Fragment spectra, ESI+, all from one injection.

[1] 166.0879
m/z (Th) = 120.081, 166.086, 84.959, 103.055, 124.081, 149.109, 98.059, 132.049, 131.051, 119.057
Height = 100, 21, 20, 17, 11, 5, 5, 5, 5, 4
annotation = C8H10N+ (loss of CH2O2), C9H12NO2+ precursor, -, C8H7+ (loss of CH5NO2), -, -, C5H8NO+ (loss of C4H4O), -, -, -
Best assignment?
Ion C9H12NO2+, likely [M+H]+ of C9H11NO2; structure open. Eluted at 196 s.
Candidates, with the chance of each: Phenylalanine, NC(Cc1ccccc1)C(=O)O as [M+H]+ (0.21); Cinnamic acid, O=C(O)C=Cc1ccccc1 as [M+NH4]+ (0.05); none of these (0.74)

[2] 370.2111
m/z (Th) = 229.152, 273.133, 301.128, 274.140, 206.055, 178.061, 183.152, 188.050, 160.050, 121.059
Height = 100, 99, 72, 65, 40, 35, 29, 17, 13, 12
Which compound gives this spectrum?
Unassigned. Eluted at 205 s.

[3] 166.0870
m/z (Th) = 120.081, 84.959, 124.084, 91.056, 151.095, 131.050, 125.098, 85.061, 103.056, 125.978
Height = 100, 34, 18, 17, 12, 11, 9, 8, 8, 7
annotation = C8H10N+ (loss of CH2O2), -, -, -, -, C9H7O+ (loss of H2O + NH3), -, -, -, -
What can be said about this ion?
Ion formula C9H12NO2+; adduct and structure open. Eluted at 255 s.
Candidates, with the chance of each: Cinnamic acid, O=C(O)C=Cc1ccccc1 as [M+NH4]+ (0.30); Phenylalanine, NC(Cc1ccccc1)C(=O)O as [M+H]+ (0.08); none of these (0.62)

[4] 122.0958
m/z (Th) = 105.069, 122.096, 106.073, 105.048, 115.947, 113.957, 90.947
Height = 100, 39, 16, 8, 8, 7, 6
annotation = C8H9+ (loss of NH3), C8H12N+ precursor, -, -, -, -, -
Which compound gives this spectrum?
Ion formula C8H12N+; adduct and structure open. Class: Benzene and substituted derivatives. Eluted at 657 s.

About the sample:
Source given for the study: Escherichia coli
Instrument: maXis 4G
Study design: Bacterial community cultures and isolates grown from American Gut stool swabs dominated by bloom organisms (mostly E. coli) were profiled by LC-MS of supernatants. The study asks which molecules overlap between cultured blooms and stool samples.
Medium: tryptic soy broth
Extract: solid-phase extraction, methanol eluate
Material: culture supernatant
Data set: AMG Bloom Attack
Keywords: bacteria, cultures, bloom
